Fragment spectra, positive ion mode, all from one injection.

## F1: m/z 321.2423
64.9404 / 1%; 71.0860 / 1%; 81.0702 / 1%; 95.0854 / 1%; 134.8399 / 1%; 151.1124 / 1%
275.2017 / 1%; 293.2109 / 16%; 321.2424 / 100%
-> Ion formula probably C20H33O3+. Estimated probability 0.77. tR 438 s.
Annotated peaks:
71.0860 C5H11+
81.0702 C6H9+
95.0854 C7H11+
151.1124 C10H15O+
275.2017 C18H27O2+
293.2109 C18H29O3+
321.2424 precursor

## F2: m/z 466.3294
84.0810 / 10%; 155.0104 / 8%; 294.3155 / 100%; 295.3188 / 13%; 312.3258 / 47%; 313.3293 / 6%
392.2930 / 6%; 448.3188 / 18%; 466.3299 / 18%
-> C23H49NO6P+; most likely C23H48NO6P as [M+H]+. No structure assigned. Class: Glycerophospholipids. Estimated probability 0.97. tR 420 s.
Annotated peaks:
84.0810 C5H10N+
155.0104 C3H8O5P+
294.3155 C20H40N+
312.3258 C20H42NO+
392.2930 C20H43NO4P+
448.3188 C23H47NO5P+
466.3299 precursor
Structure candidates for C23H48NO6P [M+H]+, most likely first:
CCCCCCCCC=CCCCCCCCCNCCOP(=O)(O)OCC(O)CO (in silico) (9%)
other (91%)

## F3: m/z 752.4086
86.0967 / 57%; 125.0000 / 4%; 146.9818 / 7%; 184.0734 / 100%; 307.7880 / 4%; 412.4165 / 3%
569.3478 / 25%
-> Unknown. tR 409 s.

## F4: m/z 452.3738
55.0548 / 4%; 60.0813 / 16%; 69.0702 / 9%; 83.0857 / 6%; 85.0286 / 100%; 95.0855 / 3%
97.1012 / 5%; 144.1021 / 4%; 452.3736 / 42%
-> Composition C27H50NO4+; not identified further. Class: Fatty Acyls. Estimated probability 1.00. tR 423 s.
Annotated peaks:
60.0813 C3H10N+
69.0702 C5H9+
83.0857 C6H11+
85.0286 C4H5O2+
97.1012 C7H13+
144.1021 C7H14NO2+
452.3736 precursor

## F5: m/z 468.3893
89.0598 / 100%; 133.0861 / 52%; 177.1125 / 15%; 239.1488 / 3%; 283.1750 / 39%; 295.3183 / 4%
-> C24H54NO7+; most likely C24H50O7 as [M+NH4]+. No structure assigned. Class: Organooxygen compounds. Estimated probability 0.90. tR 421 s.
Annotated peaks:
283.1750 C12H27O7+
Structure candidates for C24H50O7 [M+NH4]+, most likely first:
Hexaethylene glycol monododecyl ether, CCCCCCCCCCCCOCCOCCOCCOCCOCCOCCO (15%)
CCCCCCCCCCC(C)OCCOCCOCCOCCOCCOCCO (in silico) (5%)
CCCCCCCC(CCCC)OCCOCCOCCOCCOCCOCCO (4%)
other (76%)

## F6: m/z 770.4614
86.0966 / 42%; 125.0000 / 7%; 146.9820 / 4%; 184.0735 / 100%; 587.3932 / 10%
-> Unknown. tR 423 s.

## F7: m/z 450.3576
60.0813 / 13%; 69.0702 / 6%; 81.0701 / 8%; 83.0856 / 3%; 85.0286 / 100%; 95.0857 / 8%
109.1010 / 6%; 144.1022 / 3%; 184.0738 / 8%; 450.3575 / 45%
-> Composition C27H48NO4+; not identified further. Class: Fatty Acyls. Estimated probability 1.00. tR 413 s.
Annotated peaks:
60.0813 C3H10N+
69.0702 C5H9+
81.0701 C6H9+
85.0286 C4H5O2+
95.0857 C7H11+
109.1010 C8H13+
450.3575 precursor

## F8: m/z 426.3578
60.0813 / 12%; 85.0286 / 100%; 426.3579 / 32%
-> Composition C25H48NO4+; not identified further. Class: Fatty Acyls. Estimated probability 1.00. tR 411 s.
Annotated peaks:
60.0813 C3H10N+
85.0286 C4H5O2+
426.3579 precursor

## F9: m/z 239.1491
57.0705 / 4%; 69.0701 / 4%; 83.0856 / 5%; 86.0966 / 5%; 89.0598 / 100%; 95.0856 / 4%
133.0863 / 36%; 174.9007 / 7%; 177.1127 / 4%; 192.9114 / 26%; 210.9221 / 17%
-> Composition C10H23O6+; not identified further. Class: Organooxygen compounds. Possibly formed in the source. Estimated probability 1.00. tR 422 s.
Annotated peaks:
57.0705 C4H9+
83.0856 C6H11+
89.0598 C4H9O2+
133.0863 C6H13O3+

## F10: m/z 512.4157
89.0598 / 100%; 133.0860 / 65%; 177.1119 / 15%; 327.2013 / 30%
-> C26H58NO8+; most likely C26H54O8 as [M+NH4]+. No structure assigned. Class: Organooxygen compounds. Estimated probability 0.96. tR 420 s.
Annotated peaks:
89.0598 C4H9O2+
133.0860 C6H13O3+
177.1119 C8H17O4+
327.2013 C14H31O8+
Structure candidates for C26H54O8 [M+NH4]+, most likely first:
Dodecylheptaglycol, CCCCCCCCCCCCOCCOCCOCCOCCOCCOCCOCCO (30%)
CCCCCCCCCCC(C)OCCOCCOCCOCCOCCOCCOCCO (in silico) (5%)
other (65%)

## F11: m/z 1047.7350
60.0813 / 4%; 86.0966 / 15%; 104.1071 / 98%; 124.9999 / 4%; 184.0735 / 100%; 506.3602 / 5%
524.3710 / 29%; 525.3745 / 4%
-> Composition C52H109N2O14P2+; not identified further. Class: Glycerophospholipids. Estimated probability 0.99. tR 412 s.
Annotated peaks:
60.0813 C3H10N+
86.0966 C5H12N+
104.1071 C5H14NO+
184.0735 C5H15NO4P+
506.3602 C26H53NO6P+

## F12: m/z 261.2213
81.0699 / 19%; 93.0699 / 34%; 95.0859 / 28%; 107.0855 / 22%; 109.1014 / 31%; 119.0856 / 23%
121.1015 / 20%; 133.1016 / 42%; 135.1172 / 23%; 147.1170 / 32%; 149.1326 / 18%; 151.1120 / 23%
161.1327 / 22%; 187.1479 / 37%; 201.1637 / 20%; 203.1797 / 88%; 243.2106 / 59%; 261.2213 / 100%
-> Composition C18H29O+; not identified further. Estimated probability 1.00. tR 414 s.
Annotated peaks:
81.0699 C6H9+
93.0699 C7H9+
95.0859 C7H11+
107.0855 C8H11+
109.1014 C8H13+
119.0856 C9H11+
121.1015 C9H13+
133.1016 C10H13+
135.1172 C10H15+
147.1170 C11H15+
149.1326 C11H17+
151.1120 C10H15O+
161.1327 C12H17+
187.1479 C14H19+
201.1637 C15H21+
203.1797 C15H23+
243.2106 C18H27+
261.2213 precursor

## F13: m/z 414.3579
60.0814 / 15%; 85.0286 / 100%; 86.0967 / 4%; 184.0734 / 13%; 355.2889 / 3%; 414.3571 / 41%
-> Composition C24H48NO4+; not identified further. Class: Fatty Acyls. Estimated probability 1.00. tR 422 s.
Annotated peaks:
60.0814 C3H10N+
85.0286 C4H5O2+
86.0967 C5H12N+
414.3571 precursor

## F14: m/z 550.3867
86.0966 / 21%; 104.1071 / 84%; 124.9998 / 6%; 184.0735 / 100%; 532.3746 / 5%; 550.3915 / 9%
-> Level 3: LPC 20:1 | C28H56NO7P | [M+H]+. Double-bond position and branching are not determined. tR 420 s.
Annotated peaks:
86.0966 C5H12N+
104.1071 C5H14NO+
124.9998 C2H6O4P+
184.0735 C5H15NO4P+
550.3915 precursor

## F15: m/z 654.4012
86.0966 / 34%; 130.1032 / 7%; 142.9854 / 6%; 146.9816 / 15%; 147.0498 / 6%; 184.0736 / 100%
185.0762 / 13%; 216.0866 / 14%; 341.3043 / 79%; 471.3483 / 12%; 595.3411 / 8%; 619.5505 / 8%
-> Not annotated. tR 427 s.

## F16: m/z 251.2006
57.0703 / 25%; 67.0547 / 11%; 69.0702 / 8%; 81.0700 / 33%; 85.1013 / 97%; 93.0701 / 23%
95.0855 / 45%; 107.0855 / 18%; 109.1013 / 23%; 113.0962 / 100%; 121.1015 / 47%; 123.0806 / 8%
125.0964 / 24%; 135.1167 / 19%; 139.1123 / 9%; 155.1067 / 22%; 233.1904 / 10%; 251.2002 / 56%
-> Composition C16H27O2+; not identified further. Estimated probability 1.00. tR 427 s.
Annotated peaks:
57.0703 C4H9+
67.0547 C5H7+
69.0702 C5H9+
81.0700 C6H9+
85.1013 C6H13+
93.0701 C7H9+
95.0855 C7H11+
107.0855 C8H11+
109.1013 C8H13+
113.0962 C7H13O+
121.1015 C9H13+
123.0806 C8H11O+
125.0964 C8H13O+
135.1167 C10H15+
139.1123 C9H15O+
155.1067 C9H15O2+
233.1904 C16H25O+
251.2002 precursor

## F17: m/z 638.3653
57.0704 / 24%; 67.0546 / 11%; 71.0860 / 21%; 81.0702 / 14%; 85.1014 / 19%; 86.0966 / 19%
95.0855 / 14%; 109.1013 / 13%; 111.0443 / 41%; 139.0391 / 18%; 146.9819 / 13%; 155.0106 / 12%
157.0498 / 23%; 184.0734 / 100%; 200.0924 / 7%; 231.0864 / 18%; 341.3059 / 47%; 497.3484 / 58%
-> Composition C30H57NO11P+; not identified further. Class: Glycerophospholipids. Estimated probability 0.94. tR 418 s.
Annotated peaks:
57.0704 C4H9+
67.0546 C5H7+
71.0860 C5H11+
81.0702 C6H9+
85.1014 C6H13+
86.0966 C5H12N+
95.0855 C7H11+
109.1013 C8H13+
111.0443 C6H7O2+
139.0391 C7H7O3+
155.0106 C3H8O5P+
157.0498 C7H9O4+
184.0734 C5H15NO4P+
200.0924 C9H14NO4+
231.0864 C10H15O6+
341.3059 C21H41O3+
497.3484 C28H49O7+

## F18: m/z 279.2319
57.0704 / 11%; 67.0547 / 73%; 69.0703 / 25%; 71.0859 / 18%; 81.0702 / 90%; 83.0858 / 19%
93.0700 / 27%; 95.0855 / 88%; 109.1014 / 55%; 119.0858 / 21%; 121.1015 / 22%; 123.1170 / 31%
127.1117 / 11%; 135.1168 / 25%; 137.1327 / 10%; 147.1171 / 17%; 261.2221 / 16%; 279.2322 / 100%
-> Composition C18H31O2+; not identified further. Class: Fatty Acyls. Estimated probability 1.00. tR 410 s.
Annotated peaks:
57.0704 C4H9+
67.0547 C5H7+
69.0703 C5H9+
71.0859 C5H11+
81.0702 C6H9+
83.0858 C6H11+
93.0700 C7H9+
95.0855 C7H11+
109.1014 C8H13+
119.0858 C9H11+
121.1015 C9H13+
123.1170 C9H15+
127.1117 C8H15O+
135.1168 C10H15+
137.1327 C10H17+
147.1171 C11H15+
261.2221 C18H29O+
279.2322 precursor

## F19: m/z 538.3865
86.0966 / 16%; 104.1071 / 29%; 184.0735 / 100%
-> Fragments are those of a lysophosphatidylcholine. Mass fits LPC 19:0, C27H56NO7P, as [M+H]+. tR 425 s.
Annotated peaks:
86.0966 C5H12N+
104.1071 C5H14NO+
184.0735 C5H15NO4P+

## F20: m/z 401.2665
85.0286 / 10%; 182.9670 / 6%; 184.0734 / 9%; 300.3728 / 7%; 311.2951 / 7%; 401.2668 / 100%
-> Not annotated. tR 437 s.

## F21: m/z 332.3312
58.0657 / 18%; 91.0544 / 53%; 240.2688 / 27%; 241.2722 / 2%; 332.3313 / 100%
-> Composition C23H42N+; not identified further. Class: Benzene and substituted derivatives. Estimated probability 1.00. tR 414 s.
Annotated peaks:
58.0657 C3H8N+
91.0544 C7H7+
240.2688 C16H34N+
332.3313 precursor

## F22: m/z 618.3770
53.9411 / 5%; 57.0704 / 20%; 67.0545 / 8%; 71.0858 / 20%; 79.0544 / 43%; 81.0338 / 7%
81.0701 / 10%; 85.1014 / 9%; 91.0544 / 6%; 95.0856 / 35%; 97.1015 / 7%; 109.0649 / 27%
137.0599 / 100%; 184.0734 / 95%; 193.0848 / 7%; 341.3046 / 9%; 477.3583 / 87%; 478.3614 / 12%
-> Composition C31H57NO9P+; not identified further. Class: Glycerophospholipids. Estimated probability 0.91. tR 426 s.
Annotated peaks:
57.0704 C4H9+
67.0545 C5H7+
71.0858 C5H11+
79.0544 C6H7+
81.0338 C5H5O+
81.0701 C6H9+
85.1014 C6H13+
91.0544 C7H7+
95.0856 C7H11+
97.1015 C7H13+
109.0649 C7H9O+
137.0599 C8H9O2+
184.0734 C5H15NO4P+
341.3046 C21H41O3+
477.3583 C29H49O5+

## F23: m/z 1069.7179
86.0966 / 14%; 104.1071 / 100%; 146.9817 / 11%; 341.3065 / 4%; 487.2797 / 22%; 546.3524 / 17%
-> Composition C52H108N2NaO14P2+; not identified further. Class: Glycerophospholipids. Estimated probability 0.99. tR 412 s.
Annotated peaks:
86.0966 C5H12N+
104.1071 C5H14NO+
146.9817 C2H5NaO4P+

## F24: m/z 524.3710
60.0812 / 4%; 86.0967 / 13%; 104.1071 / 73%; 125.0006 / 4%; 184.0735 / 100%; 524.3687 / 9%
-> Fragments are those of a lysophosphatidylcholine. Mass fits LPC 18:0, C26H54NO7P, as [M+H]+. tR 436 s.
Annotated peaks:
86.0967 C5H12N+
104.1071 C5H14NO+
184.0735 C5H15NO4P+
524.3687 precursor

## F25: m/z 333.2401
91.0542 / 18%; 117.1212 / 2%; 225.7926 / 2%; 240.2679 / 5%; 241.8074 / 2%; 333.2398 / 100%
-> Composition C19H34NaO3+; not identified further. This ion alone may not settle the call. Estimated probability 0.98. tR 423 s.
Annotated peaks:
91.0542 C7H7+
333.2398 precursor

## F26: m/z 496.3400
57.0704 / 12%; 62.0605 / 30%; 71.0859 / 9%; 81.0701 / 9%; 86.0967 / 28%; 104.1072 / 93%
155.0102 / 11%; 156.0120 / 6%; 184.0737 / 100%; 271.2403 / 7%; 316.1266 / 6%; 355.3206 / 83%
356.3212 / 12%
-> Composition C24H51NO7P+; not identified further. Class: Glycerophospholipids. Estimated probability 1.00. tR 428 s.
Annotated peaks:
57.0704 C4H9+
62.0605 C2H8NO+
71.0859 C5H11+
81.0701 C6H9+
86.0967 C5H12N+
104.1072 C5H14NO+
155.0102 C3H8O5P+
184.0737 C5H15NO4P+
355.3206 C22H43O3+

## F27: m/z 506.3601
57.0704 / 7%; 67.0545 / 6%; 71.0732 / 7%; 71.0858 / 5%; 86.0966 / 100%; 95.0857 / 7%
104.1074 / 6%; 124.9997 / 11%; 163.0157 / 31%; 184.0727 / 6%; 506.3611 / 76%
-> Composition C26H53NO6P+; not identified further. Class: Glycerophospholipids. Estimated probability 1.00. tR 429 s.
Annotated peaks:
57.0704 C4H9+
67.0545 C5H7+
71.0858 C5H11+
86.0966 C5H12N+
95.0857 C7H11+
104.1074 C5H14NO+
124.9997 C2H6O4P+
163.0157 C5H8O4P+
184.0727 C5H15NO4P+
506.3611 precursor

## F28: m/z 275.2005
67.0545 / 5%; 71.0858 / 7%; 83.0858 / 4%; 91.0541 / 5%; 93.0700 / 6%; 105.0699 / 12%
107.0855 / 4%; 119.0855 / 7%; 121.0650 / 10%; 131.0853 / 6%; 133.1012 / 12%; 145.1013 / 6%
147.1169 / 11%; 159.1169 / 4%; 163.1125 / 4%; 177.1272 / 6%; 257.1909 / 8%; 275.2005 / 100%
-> Composition C18H27O2+; not identified further. Class: Fatty Acyls. Estimated probability 1.00. tR 410 s.
Annotated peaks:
67.0545 C5H7+
71.0858 C5H11+
83.0858 C6H11+
91.0541 C7H7+
93.0700 C7H9+
105.0699 C8H9+
107.0855 C8H11+
119.0855 C9H11+
121.0650 C8H9O+
131.0853 C10H11+
133.1012 C10H13+
145.1013 C11H13+
147.1169 C11H15+
159.1169 C12H15+
163.1125 C11H15O+
177.1272 C12H17O+
257.1909 C18H25O+
275.2005 precursor

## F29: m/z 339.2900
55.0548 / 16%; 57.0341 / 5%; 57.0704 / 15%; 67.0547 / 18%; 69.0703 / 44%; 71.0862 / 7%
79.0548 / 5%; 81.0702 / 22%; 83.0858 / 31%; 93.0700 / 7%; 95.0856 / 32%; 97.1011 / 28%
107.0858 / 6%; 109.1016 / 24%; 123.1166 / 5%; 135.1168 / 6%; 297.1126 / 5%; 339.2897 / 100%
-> Composition C21H39O3+; not identified further. Class: Glycerolipids. Estimated probability 1.00. tR 414 s.
Annotated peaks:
55.0548 C4H7+
57.0341 C3H5O+
57.0704 C4H9+
67.0547 C5H7+
69.0703 C5H9+
71.0862 C5H11+
79.0548 C6H7+
81.0702 C6H9+
83.0858 C6H11+
93.0700 C7H9+
95.0856 C7H11+
97.1011 C7H13+
107.0858 C8H11+
109.1016 C8H13+
123.1166 C9H15+
135.1168 C10H15+
339.2897 precursor

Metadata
Sample origin: Mus musculus
Acquired on: Q Exactive
Study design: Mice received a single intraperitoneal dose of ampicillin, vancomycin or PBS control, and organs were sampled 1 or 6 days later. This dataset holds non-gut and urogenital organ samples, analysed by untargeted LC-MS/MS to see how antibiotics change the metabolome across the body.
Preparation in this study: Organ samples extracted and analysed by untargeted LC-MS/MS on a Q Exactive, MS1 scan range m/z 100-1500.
Material: heart
Sex: female
Data set: ABX 3D Mouse Plates 22-28
